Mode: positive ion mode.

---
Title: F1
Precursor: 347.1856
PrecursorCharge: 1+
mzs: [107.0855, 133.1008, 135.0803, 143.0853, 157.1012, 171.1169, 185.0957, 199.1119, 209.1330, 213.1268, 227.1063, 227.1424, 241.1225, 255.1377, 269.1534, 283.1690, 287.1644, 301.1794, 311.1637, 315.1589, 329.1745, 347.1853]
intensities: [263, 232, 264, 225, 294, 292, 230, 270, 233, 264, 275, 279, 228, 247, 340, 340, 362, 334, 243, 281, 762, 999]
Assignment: Composition C20H27O5+; not identified further. Estimated probability 0.99. tR 460 s.
Peak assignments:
107.0855 C8H11+
133.1008 C10H13+
135.0803 C9H11O+
143.0853 C11H11+
157.1012 C12H13+
171.1169 C13H15+
185.0957 C13H13O+
199.1119 C14H15O+
209.1330 C16H17+
213.1268 C15H17O+
227.1063 C15H15O2+
227.1424 C16H19O+
241.1225 C16H17O2+
255.1377 C17H19O2+
269.1534 C18H21O2+
283.1690 C19H23O2+
287.1644 C18H23O3+
301.1794 C19H25O3+
311.1637 C20H23O3+
315.1589 C19H23O4+
329.1745 C20H25O4+
347.1853 precursor

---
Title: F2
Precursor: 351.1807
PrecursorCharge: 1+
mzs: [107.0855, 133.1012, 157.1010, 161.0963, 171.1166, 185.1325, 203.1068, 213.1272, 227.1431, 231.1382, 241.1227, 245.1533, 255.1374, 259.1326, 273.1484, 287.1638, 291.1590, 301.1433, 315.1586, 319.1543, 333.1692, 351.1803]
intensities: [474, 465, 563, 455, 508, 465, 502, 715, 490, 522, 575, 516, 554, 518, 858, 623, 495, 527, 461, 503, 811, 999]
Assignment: Composition C19H27O6+; not identified further. Estimated probability 1.00. tR 459 s.
Peak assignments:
107.0855 C8H11+
133.1012 C10H13+
157.1010 C12H13+
161.0963 C11H13O+
171.1166 C13H15+
185.1325 C14H17+
203.1068 C13H15O2+
213.1272 C15H17O+
227.1431 C16H19O+
231.1382 C15H19O2+
241.1227 C16H17O2+
245.1533 C16H21O2+
255.1374 C17H19O2+
259.1326 C16H19O3+
273.1484 C17H21O3+
287.1638 C18H23O3+
291.1590 C17H23O4+
301.1433 C18H21O4+
315.1586 C19H23O4+
319.1543 C18H23O5+
333.1692 C19H25O5+
351.1803 precursor

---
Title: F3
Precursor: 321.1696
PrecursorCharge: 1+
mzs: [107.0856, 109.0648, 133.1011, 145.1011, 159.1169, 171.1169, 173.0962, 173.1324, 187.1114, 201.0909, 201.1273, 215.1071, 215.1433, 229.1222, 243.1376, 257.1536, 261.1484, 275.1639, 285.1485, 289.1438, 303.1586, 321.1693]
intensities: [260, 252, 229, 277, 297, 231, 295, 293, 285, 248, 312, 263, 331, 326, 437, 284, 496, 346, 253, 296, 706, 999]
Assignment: Composition C18H25O5+; not identified further. Estimated probability 1.00. tR 461 s.
Peak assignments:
107.0856 C8H11+
109.0648 C7H9O+
133.1011 C10H13+
145.1011 C11H13+
159.1169 C12H15+
171.1169 C13H15+
173.0962 C12H13O+
173.1324 C13H17+
187.1114 C13H15O+
201.0909 C13H13O2+
201.1273 C14H17O+
215.1071 C14H15O2+
215.1433 C15H19O+
229.1222 C15H17O2+
243.1376 C16H19O2+
257.1536 C17H21O2+
261.1484 C16H21O3+
275.1639 C17H23O3+
285.1485 C18H21O3+
289.1438 C17H21O4+
303.1586 C18H23O4+
321.1693 precursor

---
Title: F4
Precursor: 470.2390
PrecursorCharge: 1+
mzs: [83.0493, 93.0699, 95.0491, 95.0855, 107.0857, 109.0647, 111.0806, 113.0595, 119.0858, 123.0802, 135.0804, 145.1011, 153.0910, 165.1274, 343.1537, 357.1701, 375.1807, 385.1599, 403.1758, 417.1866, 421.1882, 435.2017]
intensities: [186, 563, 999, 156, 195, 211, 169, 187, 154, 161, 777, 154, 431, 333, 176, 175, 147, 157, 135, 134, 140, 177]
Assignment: C23H36NO9+; most likely C23H32O9 as [M+NH4]+. No structure assigned. Estimated probability 0.92. tR 461 s.
Peak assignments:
83.0493 C5H7O+
93.0699 C7H9+
95.0491 C6H7O+
95.0855 C7H11+
107.0857 C8H11+
109.0647 C7H9O+
111.0806 C7H11O+
113.0595 C6H9O2+
119.0858 C9H11+
123.0802 C8H11O+
135.0804 C9H11O+
145.1011 C11H13+
153.0910 C9H13O2+
165.1274 C11H17O+
343.1537 C20H23O5+
357.1701 C21H25O5+
375.1807 C21H27O6+
403.1758 C22H27O7+
435.2017 C23H31O8+

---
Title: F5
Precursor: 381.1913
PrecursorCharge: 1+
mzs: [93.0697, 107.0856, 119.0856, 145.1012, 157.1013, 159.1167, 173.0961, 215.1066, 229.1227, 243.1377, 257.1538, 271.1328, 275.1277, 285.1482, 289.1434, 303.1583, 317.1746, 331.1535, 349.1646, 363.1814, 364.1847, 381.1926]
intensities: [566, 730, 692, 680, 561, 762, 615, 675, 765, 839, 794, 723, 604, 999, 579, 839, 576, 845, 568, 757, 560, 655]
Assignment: Composition C20H29O7+; not identified further. Estimated probability 1.00. tR 463 s.
Peak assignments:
93.0697 C7H9+
107.0856 C8H11+
119.0856 C9H11+
145.1012 C11H13+
157.1013 C12H13+
159.1167 C12H15+
173.0961 C12H13O+
215.1066 C14H15O2+
229.1227 C15H17O2+
243.1377 C16H19O2+
257.1538 C17H21O2+
271.1328 C17H19O3+
275.1277 C16H19O4+
285.1482 C18H21O3+
289.1434 C17H21O4+
303.1583 C18H23O4+
317.1746 C19H25O4+
331.1535 C19H23O5+
349.1646 C19H25O6+
363.1814 C20H27O6+
381.1926 precursor

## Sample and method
Source given for the study: environmental samples
Acquired on: Q Exactive
Preparation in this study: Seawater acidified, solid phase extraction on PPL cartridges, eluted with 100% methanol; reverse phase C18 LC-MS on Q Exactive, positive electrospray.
Extract: solid phase extraction (PPL), methanol
Material: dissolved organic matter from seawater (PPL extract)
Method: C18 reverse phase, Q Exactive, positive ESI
Title: Lab ETNP 2017 and 2018
